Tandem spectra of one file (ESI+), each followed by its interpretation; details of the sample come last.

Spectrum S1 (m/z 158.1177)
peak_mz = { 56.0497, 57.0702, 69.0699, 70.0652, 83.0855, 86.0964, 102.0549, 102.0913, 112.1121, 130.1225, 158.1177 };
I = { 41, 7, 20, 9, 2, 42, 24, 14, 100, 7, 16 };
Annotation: Ion C8H16NO2+, likely [M+H]+ of C8H15NO2; structure open. Estimated probability 0.87. RT = 386 s.
Structure candidates for C8H15NO2 [M+H]+, most likely first: 0.13 2-(ethenylamino)-4-methylpentanoic acid, C=CNC(CC(C)C)C(=O)O; 0.04 2-methyl-4-(2-methylpropyl)-1,3-oxazolidin-5-one, CC(C)CC1NC(C)OC1=O; 0.83 other
Peaks: 56.0497 C3H6N+; 57.0702 C4H9+; 69.0699 C5H9+; 70.0652 C4H8N+; 86.0964 C5H12N+; 102.0549 C4H8NO2+; 102.0913 C5H12NO+; 112.1121 C7H14N+; 130.1225 C7H16NO+; 158.1177 precursor

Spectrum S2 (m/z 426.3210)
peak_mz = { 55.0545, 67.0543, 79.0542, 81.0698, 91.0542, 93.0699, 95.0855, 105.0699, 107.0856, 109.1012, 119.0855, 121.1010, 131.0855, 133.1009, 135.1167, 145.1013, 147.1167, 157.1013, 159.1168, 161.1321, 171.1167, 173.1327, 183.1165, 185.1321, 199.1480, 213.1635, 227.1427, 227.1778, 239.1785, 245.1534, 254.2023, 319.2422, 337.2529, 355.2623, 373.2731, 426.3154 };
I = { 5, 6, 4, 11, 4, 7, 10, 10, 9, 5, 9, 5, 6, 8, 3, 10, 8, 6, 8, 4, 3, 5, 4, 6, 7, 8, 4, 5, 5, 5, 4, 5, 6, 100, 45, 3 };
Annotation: Neutral formula C24H40O5 ([M+NH4]+); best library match cholic acid, SMILES CC(CCC(=O)O)C1CCC2C3C(O)CC4CC(O)CCC4(C)C3CC(O)C12C. RT = 388 s.
Peaks: 55.0545 C4H7+; 67.0543 C5H7+; 79.0542 C6H7+; 81.0698 C6H9+; 91.0542 C7H7+; 93.0699 C7H9+; 95.0855 C7H11+; 105.0699 C8H9+; 107.0856 C8H11+; 109.1012 C8H13+; 119.0855 C9H11+; 121.1010 C9H13+; 131.0855 C10H11+; 133.1009 C10H13+; 135.1167 C10H15+; 145.1013 C11H13+; 147.1167 C11H15+; 157.1013 C12H13+; 159.1168 C12H15+; 161.1321 C12H17+; 171.1167 C13H15+; 173.1327 C13H17+; 183.1165 C14H15+; 185.1321 C14H17+; 199.1480 C15H19+; 213.1635 C16H21+; 227.1427 C16H19O+; 337.2529 C24H33O+; 355.2623 C24H35O2+; 373.2731 C24H37O3+

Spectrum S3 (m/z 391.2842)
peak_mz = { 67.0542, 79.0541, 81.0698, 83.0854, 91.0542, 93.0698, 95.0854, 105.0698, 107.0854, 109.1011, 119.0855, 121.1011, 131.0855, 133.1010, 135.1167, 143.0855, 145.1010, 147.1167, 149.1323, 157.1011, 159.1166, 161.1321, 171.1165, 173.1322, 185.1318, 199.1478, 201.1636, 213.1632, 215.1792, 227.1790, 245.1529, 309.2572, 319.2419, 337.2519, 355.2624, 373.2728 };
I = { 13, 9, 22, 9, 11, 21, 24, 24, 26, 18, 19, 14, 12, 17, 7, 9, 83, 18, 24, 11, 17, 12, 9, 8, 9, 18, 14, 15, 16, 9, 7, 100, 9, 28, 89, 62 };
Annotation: Putatively 12-Ketolithocholic acid (C24H38O4, [M+H]+): CC(CCC(=O)O)C1CCC2C3CCC4CC(O)CCC4(C)C3CC(=O)C12C No standard was run, so an isomer is possible. RT = 387 s.
Peaks: 79.0541 C6H7+; 81.0698 C6H9+; 91.0542 C7H7+; 93.0698 C7H9+; 95.0854 C7H11+; 105.0698 C8H9+; 107.0854 C8H11+; 109.1011 C8H13+; 119.0855 C9H11+; 121.1011 C9H13+; 131.0855 C10H11+; 133.1010 C10H13+; 135.1167 C10H15+; 143.0855 C11H11+; 145.1010 C11H13+; 147.1167 C11H15+; 149.1323 C11H17+; 157.1011 C12H13+; 159.1166 C12H15+; 161.1321 C12H17+; 171.1165 C13H15+; 173.1322 C13H17+; 185.1318 C14H17+; 199.1478 C15H19+; 201.1636 C15H21+; 213.1632 C16H21+; 215.1792 C16H23+; 227.1790 C17H23+; 245.1529 C16H21O2+; 309.2572 C23H33+; 319.2419 C24H31+; 337.2519 C24H33O+; 355.2624 C24H35O2+; 373.2728 C24H37O3+

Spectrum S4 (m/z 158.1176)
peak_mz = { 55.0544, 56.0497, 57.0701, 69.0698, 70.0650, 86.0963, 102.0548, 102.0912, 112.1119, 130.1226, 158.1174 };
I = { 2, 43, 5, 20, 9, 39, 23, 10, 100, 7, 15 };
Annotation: Ion C8H16NO2+, likely [M+H]+ of C8H15NO2; structure open. Estimated probability 0.87. RT = 389 s.
Structure candidates for C8H15NO2 [M+H]+, most likely first: 0.13 2-(ethenylamino)-4-methylpentanoic acid, C=CNC(CC(C)C)C(=O)O; 0.04 2-methyl-4-(2-methylpropyl)-1,3-oxazolidin-5-one, CC(C)CC1NC(C)OC1=O; 0.83 other
Peaks: 56.0497 C3H6N+; 57.0701 C4H9+; 69.0698 C5H9+; 70.0650 C4H8N+; 86.0963 C5H12N+; 102.0548 C4H8NO2+; 102.0912 C5H12NO+; 112.1119 C7H14N+; 130.1226 C7H16NO+; 158.1174 precursor

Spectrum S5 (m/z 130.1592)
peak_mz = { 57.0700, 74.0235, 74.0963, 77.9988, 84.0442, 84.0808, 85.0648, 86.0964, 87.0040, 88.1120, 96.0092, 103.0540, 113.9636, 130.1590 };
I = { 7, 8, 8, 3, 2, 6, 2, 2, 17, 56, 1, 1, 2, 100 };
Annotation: Ion formula C8H20N+; adduct and structure open. Estimated probability 1.00. RT = 388 s.
Peaks: 57.0700 C4H9+; 74.0963 C4H12N+; 86.0964 C5H12N+; 88.1120 C5H14N+; 130.1590 precursor

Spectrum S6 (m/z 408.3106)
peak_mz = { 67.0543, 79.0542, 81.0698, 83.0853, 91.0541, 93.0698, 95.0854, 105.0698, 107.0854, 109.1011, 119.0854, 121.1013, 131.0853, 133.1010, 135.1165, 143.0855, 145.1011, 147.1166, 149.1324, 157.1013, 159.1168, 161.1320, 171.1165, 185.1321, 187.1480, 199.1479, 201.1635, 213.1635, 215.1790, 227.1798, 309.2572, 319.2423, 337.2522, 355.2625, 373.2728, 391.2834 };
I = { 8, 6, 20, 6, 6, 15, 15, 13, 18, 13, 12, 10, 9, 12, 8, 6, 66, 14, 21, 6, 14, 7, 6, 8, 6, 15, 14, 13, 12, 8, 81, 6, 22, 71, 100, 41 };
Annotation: [M+NH4]+ of 12-Ketolithocholic acid (C24H38O4); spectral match. C12CCC(C(C)CCC(=O)O)C1(C)C(=O)CC1C2CCC2CC(O)CCC21C Isomers are not excluded. RT = 387 s.
Peaks: 67.0543 C5H7+; 79.0542 C6H7+; 81.0698 C6H9+; 83.0853 C6H11+; 91.0541 C7H7+; 93.0698 C7H9+; 95.0854 C7H11+; 105.0698 C8H9+; 107.0854 C8H11+; 109.1011 C8H13+; 119.0854 C9H11+; 121.1013 C9H13+; 131.0853 C10H11+; 133.1010 C10H13+; 135.1165 C10H15+; 143.0855 C11H11+; 145.1011 C11H13+; 147.1166 C11H15+; 149.1324 C11H17+; 157.1013 C12H13+; 159.1168 C12H15+; 161.1320 C12H17+; 171.1165 C13H15+; 185.1321 C14H17+; 187.1480 C14H19+; 199.1479 C15H19+; 201.1635 C15H21+; 213.1635 C16H21+; 215.1790 C16H23+; 309.2572 C23H33+; 337.2522 C24H33O+; 355.2625 C24H35O2+; 373.2728 C24H37O3+; 391.2834 C24H39O4+

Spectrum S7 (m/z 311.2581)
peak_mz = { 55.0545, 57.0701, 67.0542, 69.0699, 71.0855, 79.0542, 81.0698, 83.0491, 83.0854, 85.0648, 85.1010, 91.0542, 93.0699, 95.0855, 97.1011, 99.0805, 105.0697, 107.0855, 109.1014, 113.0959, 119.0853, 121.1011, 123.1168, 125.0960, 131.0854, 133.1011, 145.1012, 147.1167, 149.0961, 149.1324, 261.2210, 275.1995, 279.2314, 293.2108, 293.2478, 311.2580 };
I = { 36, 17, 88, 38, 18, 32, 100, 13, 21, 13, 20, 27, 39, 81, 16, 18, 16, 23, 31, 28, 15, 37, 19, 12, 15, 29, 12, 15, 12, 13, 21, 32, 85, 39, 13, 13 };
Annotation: Ion formula C19H35O3+; adduct and structure open. Estimated probability 1.00. RT = 386 s.
Peaks: 55.0545 C4H7+; 57.0701 C4H9+; 67.0542 C5H7+; 69.0699 C5H9+; 71.0855 C5H11+; 79.0542 C6H7+; 81.0698 C6H9+; 83.0491 C5H7O+; 83.0854 C6H11+; 85.0648 C5H9O+; 85.1010 C6H13+; 91.0542 C7H7+; 93.0699 C7H9+; 95.0855 C7H11+; 97.1011 C7H13+; 99.0805 C6H11O+; 105.0697 C8H9+; 107.0855 C8H11+; 109.1014 C8H13+; 113.0959 C7H13O+; 119.0853 C9H11+; 121.1011 C9H13+; 123.1168 C9H15+; 125.0960 C8H13O+; 131.0854 C10H11+; 133.1011 C10H13+; 145.1012 C11H13+; 147.1167 C11H15+; 149.0961 C10H13O+; 149.1324 C11H17+; 261.2210 C18H29O+; 279.2314 C18H31O2+; 293.2478 C19H33O2+; 311.2580 precursor

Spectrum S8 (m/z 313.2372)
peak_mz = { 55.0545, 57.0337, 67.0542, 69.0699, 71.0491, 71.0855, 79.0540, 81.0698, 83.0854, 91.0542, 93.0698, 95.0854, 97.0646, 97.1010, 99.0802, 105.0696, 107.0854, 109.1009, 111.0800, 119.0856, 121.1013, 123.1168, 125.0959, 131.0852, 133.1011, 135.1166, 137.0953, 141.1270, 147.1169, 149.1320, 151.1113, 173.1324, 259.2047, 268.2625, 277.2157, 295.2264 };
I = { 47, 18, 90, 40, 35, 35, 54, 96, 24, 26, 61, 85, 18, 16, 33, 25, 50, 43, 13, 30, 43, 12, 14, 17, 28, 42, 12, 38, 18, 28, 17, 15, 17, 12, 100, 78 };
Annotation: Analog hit: FA 18:2;O | [M+H]+ | delta +15.9949 | +O. 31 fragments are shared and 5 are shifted. That gives C18H32O4 ([M+H]+). Most simply an extra oxygen (hydroxylated or oxidized form), position undetermined. Treat the relationship as a lead only. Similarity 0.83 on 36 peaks. RT = 388 s.
Peaks: 55.0545 C4H7+; 67.0542 C5H7+; 69.0699 C5H9+; 71.0491 C4H7O+; 71.0855 C5H11+; 79.0540 C6H7+; 81.0698 C6H9+; 83.0854 C6H11+; 91.0542 C7H7+; 93.0698 C7H9+; 95.0854 C7H11+; 97.0646 C6H9O+; 97.1010 C7H13+; 99.0802 C6H11O+; 105.0696 C8H9+; 107.0854 C8H11+; 109.1009 C8H13+; 111.0800 C7H11O+; 119.0856 C9H11+; 121.1013 C9H13+; 123.1168 C9H15+; 125.0959 C8H13O+; 131.0852 C10H11+; 133.1011 C10H13+; 135.1166 C10H15+; 137.0953 C9H13O+; 147.1169 C11H15+; 149.1320 C11H17+; 151.1113 C10H15O+; 259.2047 C18H27O+; 277.2157 C18H29O2+; 295.2264 C18H31O3+

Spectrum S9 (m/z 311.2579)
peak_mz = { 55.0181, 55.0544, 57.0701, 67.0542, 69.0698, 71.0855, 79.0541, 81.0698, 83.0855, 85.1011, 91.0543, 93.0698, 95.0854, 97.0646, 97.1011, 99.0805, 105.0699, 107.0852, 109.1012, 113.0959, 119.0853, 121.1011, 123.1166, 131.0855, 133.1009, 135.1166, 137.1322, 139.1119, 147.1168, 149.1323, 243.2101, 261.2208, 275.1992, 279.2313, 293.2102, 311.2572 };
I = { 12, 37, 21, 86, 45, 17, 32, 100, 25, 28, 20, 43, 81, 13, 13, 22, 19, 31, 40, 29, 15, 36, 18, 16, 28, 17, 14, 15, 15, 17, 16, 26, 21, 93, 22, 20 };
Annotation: Ion formula C19H35O3+; adduct and structure open. Likely class: Fatty Acyls. Estimated probability 1.00. RT = 389 s.
Peaks: 55.0181 C3H3O+; 55.0544 C4H7+; 57.0701 C4H9+; 67.0542 C5H7+; 69.0698 C5H9+; 71.0855 C5H11+; 79.0541 C6H7+; 81.0698 C6H9+; 83.0855 C6H11+; 85.1011 C6H13+; 91.0543 C7H7+; 93.0698 C7H9+; 95.0854 C7H11+; 97.0646 C6H9O+; 97.1011 C7H13+; 99.0805 C6H11O+; 105.0699 C8H9+; 107.0852 C8H11+; 109.1012 C8H13+; 113.0959 C7H13O+; 119.0853 C9H11+; 121.1011 C9H13+; 123.1166 C9H15+; 131.0855 C10H11+; 133.1009 C10H13+; 135.1166 C10H15+; 137.1322 C10H17+; 139.1119 C9H15O+; 147.1168 C11H15+; 149.1323 C11H17+; 243.2101 C18H27+; 261.2208 C18H29O+; 279.2313 C18H31O2+; 311.2572 precursor

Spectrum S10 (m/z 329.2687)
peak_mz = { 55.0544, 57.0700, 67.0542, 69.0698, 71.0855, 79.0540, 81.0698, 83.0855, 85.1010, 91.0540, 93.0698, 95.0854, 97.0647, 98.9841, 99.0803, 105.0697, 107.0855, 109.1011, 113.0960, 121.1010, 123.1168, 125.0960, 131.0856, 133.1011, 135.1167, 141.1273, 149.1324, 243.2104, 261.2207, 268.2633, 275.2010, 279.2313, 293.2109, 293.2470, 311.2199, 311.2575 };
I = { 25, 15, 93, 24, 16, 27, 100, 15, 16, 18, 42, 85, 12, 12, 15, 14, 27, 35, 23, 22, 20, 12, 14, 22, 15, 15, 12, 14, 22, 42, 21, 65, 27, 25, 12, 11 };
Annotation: Ion C19H37O4+, likely [M+H]+ of C19H36O4; structure open. Estimated probability 0.83. RT = 389 s.
Peaks: 55.0544 C4H7+; 57.0700 C4H9+; 67.0542 C5H7+; 69.0698 C5H9+; 71.0855 C5H11+; 79.0540 C6H7+; 81.0698 C6H9+; 83.0855 C6H11+; 85.1010 C6H13+; 91.0540 C7H7+; 93.0698 C7H9+; 95.0854 C7H11+; 97.0647 C6H9O+; 99.0803 C6H11O+; 105.0697 C8H9+; 107.0855 C8H11+; 109.1011 C8H13+; 113.0960 C7H13O+; 121.1010 C9H13+; 123.1168 C9H15+; 125.0960 C8H13O+; 131.0856 C10H11+; 133.1011 C10H13+; 135.1167 C10H15+; 141.1273 C9H17O+; 149.1324 C11H17+; 243.2104 C18H27+; 261.2207 C18H29O+; 279.2313 C18H31O2+; 293.2470 C19H33O2+; 311.2575 C19H35O3+

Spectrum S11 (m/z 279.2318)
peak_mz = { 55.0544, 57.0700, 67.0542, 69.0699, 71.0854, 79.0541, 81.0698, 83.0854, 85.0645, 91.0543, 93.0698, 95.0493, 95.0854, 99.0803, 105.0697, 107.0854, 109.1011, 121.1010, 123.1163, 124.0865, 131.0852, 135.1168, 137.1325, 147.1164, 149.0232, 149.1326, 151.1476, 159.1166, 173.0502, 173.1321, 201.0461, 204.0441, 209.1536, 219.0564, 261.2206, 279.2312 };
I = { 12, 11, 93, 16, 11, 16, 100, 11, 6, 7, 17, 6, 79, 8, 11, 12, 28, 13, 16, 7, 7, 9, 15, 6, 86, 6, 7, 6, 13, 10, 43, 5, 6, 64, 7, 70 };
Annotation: Ion formula C18H31O2+; adduct and structure open. Estimated probability 0.99. RT = 389 s.
Peaks: 55.0544 C4H7+; 57.0700 C4H9+; 67.0542 C5H7+; 69.0699 C5H9+; 71.0854 C5H11+; 79.0541 C6H7+; 81.0698 C6H9+; 83.0854 C6H11+; 85.0645 C5H9O+; 91.0543 C7H7+; 93.0698 C7H9+; 95.0493 C6H7O+; 95.0854 C7H11+; 99.0803 C6H11O+; 105.0697 C8H9+; 107.0854 C8H11+; 109.1011 C8H13+; 121.1010 C9H13+; 123.1163 C9H15+; 131.0852 C10H11+; 135.1168 C10H15+; 137.1325 C10H17+; 147.1164 C11H15+; 149.1326 C11H17+; 151.1476 C11H19+; 209.1536 C13H21O2+; 261.2206 C18H29O+; 279.2312 precursor

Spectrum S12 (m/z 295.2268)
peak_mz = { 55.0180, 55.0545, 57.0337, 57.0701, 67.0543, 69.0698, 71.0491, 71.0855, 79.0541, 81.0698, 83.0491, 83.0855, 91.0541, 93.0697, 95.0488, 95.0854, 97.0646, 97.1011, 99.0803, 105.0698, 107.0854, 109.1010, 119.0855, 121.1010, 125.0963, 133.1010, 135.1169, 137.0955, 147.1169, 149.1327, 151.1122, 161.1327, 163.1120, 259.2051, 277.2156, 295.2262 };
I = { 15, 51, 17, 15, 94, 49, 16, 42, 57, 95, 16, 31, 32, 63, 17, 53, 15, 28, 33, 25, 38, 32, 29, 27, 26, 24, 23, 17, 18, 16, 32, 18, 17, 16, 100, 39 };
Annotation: Ion formula C18H31O3+; adduct and structure open. Estimated probability 1.00. RT = 391 s.
Peaks: 55.0180 C3H3O+; 55.0545 C4H7+; 57.0337 C3H5O+; 57.0701 C4H9+; 67.0543 C5H7+; 69.0698 C5H9+; 71.0491 C4H7O+; 71.0855 C5H11+; 79.0541 C6H7+; 81.0698 C6H9+; 83.0491 C5H7O+; 83.0855 C6H11+; 91.0541 C7H7+; 93.0697 C7H9+; 95.0488 C6H7O+; 95.0854 C7H11+; 97.0646 C6H9O+; 97.1011 C7H13+; 99.0803 C6H11O+; 105.0698 C8H9+; 107.0854 C8H11+; 109.1010 C8H13+; 119.0855 C9H11+; 121.1010 C9H13+; 125.0963 C8H13O+; 133.1010 C10H13+; 135.1169 C10H15+; 137.0955 C9H13O+; 147.1169 C11H15+; 149.1327 C11H17+; 151.1122 C10H15O+; 161.1327 C12H17+; 163.1120 C11H15O+; 259.2051 C18H27O+; 277.2156 C18H29O2+; 295.2262 precursor

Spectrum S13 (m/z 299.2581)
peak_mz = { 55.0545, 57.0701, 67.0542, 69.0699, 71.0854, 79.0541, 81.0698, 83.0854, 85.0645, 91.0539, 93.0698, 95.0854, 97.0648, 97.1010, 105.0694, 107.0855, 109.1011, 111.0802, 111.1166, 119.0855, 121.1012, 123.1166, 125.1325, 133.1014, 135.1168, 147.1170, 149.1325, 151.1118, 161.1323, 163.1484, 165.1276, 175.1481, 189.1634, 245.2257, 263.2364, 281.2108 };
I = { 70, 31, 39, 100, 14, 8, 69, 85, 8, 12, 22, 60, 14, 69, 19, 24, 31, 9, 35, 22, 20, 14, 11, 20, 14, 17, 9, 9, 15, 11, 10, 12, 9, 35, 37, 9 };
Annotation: Ion formula C18H35O3+; adduct and structure open. Estimated probability 1.00. RT = 388 s.
Peaks: 55.0545 C4H7+; 57.0701 C4H9+; 67.0542 C5H7+; 69.0699 C5H9+; 71.0854 C5H11+; 79.0541 C6H7+; 81.0698 C6H9+; 83.0854 C6H11+; 85.0645 C5H9O+; 91.0539 C7H7+; 93.0698 C7H9+; 95.0854 C7H11+; 97.0648 C6H9O+; 97.1010 C7H13+; 105.0694 C8H9+; 107.0855 C8H11+; 109.1011 C8H13+; 111.0802 C7H11O+; 111.1166 C8H15+; 119.0855 C9H11+; 121.1012 C9H13+; 123.1166 C9H15+; 125.1325 C9H17+; 133.1014 C10H13+; 135.1168 C10H15+; 147.1170 C11H15+; 149.1325 C11H17+; 151.1118 C10H15O+; 161.1323 C12H17+; 163.1484 C12H19+; 245.2257 C18H29+; 263.2364 C18H31O+

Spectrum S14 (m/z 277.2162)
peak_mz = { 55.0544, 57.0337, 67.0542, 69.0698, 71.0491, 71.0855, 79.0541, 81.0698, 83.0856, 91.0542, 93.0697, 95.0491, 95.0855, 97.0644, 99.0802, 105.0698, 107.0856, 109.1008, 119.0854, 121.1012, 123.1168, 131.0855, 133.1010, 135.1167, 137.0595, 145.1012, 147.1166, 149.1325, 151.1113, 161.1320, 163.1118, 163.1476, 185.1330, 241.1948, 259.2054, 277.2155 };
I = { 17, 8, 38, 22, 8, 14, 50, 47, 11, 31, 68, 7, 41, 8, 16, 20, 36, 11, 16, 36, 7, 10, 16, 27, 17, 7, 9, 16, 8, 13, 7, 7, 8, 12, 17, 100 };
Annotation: Ion formula C18H29O2+; adduct and structure open. Estimated probability 1.00. RT = 390 s.
Peaks: 55.0544 C4H7+; 57.0337 C3H5O+; 67.0542 C5H7+; 69.0698 C5H9+; 71.0491 C4H7O+; 71.0855 C5H11+; 79.0541 C6H7+; 81.0698 C6H9+; 83.0856 C6H11+; 91.0542 C7H7+; 93.0697 C7H9+; 95.0491 C6H7O+; 95.0855 C7H11+; 97.0644 C6H9O+; 99.0802 C6H11O+; 105.0698 C8H9+; 107.0856 C8H11+; 109.1008 C8H13+; 119.0854 C9H11+; 121.1012 C9H13+; 123.1168 C9H15+; 131.0855 C10H11+; 133.1010 C10H13+; 135.1167 C10H15+; 137.0595 C8H9O2+; 145.1012 C11H13+; 147.1166 C11H15+; 149.1325 C11H17+; 151.1113 C10H15O+; 161.1320 C12H17+; 163.1118 C11H15O+; 163.1476 C12H19+; 241.1948 C18H25+; 259.2054 C18H27O+; 277.2155 precursor

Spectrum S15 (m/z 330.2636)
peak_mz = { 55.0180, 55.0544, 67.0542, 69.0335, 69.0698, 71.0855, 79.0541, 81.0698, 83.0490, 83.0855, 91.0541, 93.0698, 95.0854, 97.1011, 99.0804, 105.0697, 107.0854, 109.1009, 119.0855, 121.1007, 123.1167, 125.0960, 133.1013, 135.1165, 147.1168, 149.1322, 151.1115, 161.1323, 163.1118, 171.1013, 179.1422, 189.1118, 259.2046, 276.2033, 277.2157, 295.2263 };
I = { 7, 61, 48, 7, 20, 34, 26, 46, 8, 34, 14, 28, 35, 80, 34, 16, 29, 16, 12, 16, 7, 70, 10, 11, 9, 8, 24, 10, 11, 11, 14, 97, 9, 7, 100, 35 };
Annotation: Ion formula C18H36NO4+; adduct and structure open. Estimated probability 1.00. RT = 387 s.
Peaks: 55.0180 C3H3O+; 55.0544 C4H7+; 67.0542 C5H7+; 69.0335 C4H5O+; 69.0698 C5H9+; 71.0855 C5H11+; 79.0541 C6H7+; 81.0698 C6H9+; 83.0490 C5H7O+; 83.0855 C6H11+; 91.0541 C7H7+; 93.0698 C7H9+; 95.0854 C7H11+; 97.1011 C7H13+; 99.0804 C6H11O+; 105.0697 C8H9+; 107.0854 C8H11+; 109.1009 C8H13+; 119.0855 C9H11+; 121.1007 C9H13+; 123.1167 C9H15+; 125.0960 C8H13O+; 133.1013 C10H13+; 135.1165 C10H15+; 147.1168 C11H15+; 149.1322 C11H17+; 151.1115 C10H15O+; 161.1323 C12H17+; 163.1118 C11H15O+; 171.1013 C9H15O3+; 179.1422 C12H19O+; 189.1118 C9H17O4+; 259.2046 C18H27O+; 277.2157 C18H29O2+; 295.2263 C18H31O3+

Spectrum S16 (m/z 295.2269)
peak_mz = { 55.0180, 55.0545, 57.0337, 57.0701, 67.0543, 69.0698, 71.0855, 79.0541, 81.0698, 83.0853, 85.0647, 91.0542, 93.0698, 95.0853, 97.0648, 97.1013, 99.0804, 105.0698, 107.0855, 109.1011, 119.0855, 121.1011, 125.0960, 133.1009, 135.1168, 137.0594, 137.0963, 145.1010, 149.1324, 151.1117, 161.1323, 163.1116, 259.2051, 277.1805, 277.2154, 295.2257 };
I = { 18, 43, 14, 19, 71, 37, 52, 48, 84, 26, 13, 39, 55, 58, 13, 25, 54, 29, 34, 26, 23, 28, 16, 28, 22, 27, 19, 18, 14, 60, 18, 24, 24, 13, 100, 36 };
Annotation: Ion formula C18H31O3+; adduct and structure open. Estimated probability 1.00. RT = 387 s.
Peaks: 55.0180 C3H3O+; 55.0545 C4H7+; 57.0337 C3H5O+; 57.0701 C4H9+; 67.0543 C5H7+; 69.0698 C5H9+; 71.0855 C5H11+; 79.0541 C6H7+; 81.0698 C6H9+; 83.0853 C6H11+; 85.0647 C5H9O+; 91.0542 C7H7+; 93.0698 C7H9+; 95.0853 C7H11+; 97.0648 C6H9O+; 97.1013 C7H13+; 99.0804 C6H11O+; 105.0698 C8H9+; 107.0855 C8H11+; 109.1011 C8H13+; 119.0855 C9H11+; 121.1011 C9H13+; 125.0960 C8H13O+; 133.1009 C10H13+; 135.1168 C10H15+; 137.0594 C8H9O2+; 137.0963 C9H13O+; 145.1010 C11H13+; 149.1324 C11H17+; 151.1117 C10H15O+; 161.1323 C12H17+; 163.1116 C11H15O+; 259.2051 C18H27O+; 277.2154 C18H29O2+; 295.2257 precursor

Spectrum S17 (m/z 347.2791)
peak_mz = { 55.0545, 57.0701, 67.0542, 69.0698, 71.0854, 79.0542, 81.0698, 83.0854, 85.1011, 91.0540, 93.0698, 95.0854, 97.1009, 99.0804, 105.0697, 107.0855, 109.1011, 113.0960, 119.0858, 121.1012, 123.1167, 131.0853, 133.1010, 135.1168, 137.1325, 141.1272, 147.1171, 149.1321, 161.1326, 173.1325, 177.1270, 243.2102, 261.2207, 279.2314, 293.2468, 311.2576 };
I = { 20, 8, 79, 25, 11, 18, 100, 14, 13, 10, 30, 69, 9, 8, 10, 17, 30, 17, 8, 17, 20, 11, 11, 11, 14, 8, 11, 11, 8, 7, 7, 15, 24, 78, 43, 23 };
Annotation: Level 3: related to the [M+H]+ ion of 13,14-dihydro Prostaglandin F1-alpha, CCCCCC(O)CCC1C(O)CC(O)C1CCCCCCC(=O)O, with -C (-12.0000 Da). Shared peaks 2, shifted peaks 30. Ion C19H39O5+, neutral C19H38O5. Treat the relationship as a lead only. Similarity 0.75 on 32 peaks. RT = 387 s.
Peaks: 55.0545 C4H7+; 57.0701 C4H9+; 67.0542 C5H7+; 69.0698 C5H9+; 71.0854 C5H11+; 79.0542 C6H7+; 81.0698 C6H9+; 83.0854 C6H11+; 85.1011 C6H13+; 91.0540 C7H7+; 93.0698 C7H9+; 95.0854 C7H11+; 97.1009 C7H13+; 99.0804 C6H11O+; 105.0697 C8H9+; 107.0855 C8H11+; 109.1011 C8H13+; 119.0858 C9H11+; 121.1012 C9H13+; 123.1167 C9H15+; 131.0853 C10H11+; 133.1010 C10H13+; 135.1168 C10H15+; 137.1325 C10H17+; 147.1171 C11H15+; 149.1321 C11H17+; 161.1326 C12H17+; 173.1325 C13H17+; 293.2468 C19H33O2+; 311.2576 C19H35O3+

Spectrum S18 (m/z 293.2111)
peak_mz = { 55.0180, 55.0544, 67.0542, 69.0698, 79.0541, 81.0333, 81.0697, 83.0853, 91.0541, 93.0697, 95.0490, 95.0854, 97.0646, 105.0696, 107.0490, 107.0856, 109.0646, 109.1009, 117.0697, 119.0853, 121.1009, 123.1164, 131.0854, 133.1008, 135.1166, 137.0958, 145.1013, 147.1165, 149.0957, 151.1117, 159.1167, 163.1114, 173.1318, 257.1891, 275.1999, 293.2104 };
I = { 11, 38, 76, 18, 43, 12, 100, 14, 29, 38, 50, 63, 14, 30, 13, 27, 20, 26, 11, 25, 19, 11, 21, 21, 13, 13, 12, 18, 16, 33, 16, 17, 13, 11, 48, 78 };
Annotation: Ion formula C18H29O3+; adduct and structure open. Likely class: Fatty Acyls. May be an in-source fragment. Estimated probability 1.00. RT = 390 s.
Peaks: 55.0180 C3H3O+; 55.0544 C4H7+; 67.0542 C5H7+; 69.0698 C5H9+; 79.0541 C6H7+; 81.0333 C5H5O+; 81.0697 C6H9+; 83.0853 C6H11+; 91.0541 C7H7+; 93.0697 C7H9+; 95.0490 C6H7O+; 95.0854 C7H11+; 97.0646 C6H9O+; 105.0696 C8H9+; 107.0490 C7H7O+; 107.0856 C8H11+; 109.0646 C7H9O+; 109.1009 C8H13+; 117.0697 C9H9+; 119.0853 C9H11+; 121.1009 C9H13+; 123.1164 C9H15+; 131.0854 C10H11+; 133.1008 C10H13+; 135.1166 C10H15+; 137.0958 C9H13O+; 145.1013 C11H13+; 147.1165 C11H15+; 149.0957 C10H13O+; 151.1117 C10H15O+; 159.1167 C12H15+; 163.1114 C11H15O+; 173.1318 C13H17+; 257.1891 C18H25O+; 275.1999 C18H27O2+; 293.2104 precursor

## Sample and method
Sample origin: Mus musculus
Acquired on: Q Exactive
Study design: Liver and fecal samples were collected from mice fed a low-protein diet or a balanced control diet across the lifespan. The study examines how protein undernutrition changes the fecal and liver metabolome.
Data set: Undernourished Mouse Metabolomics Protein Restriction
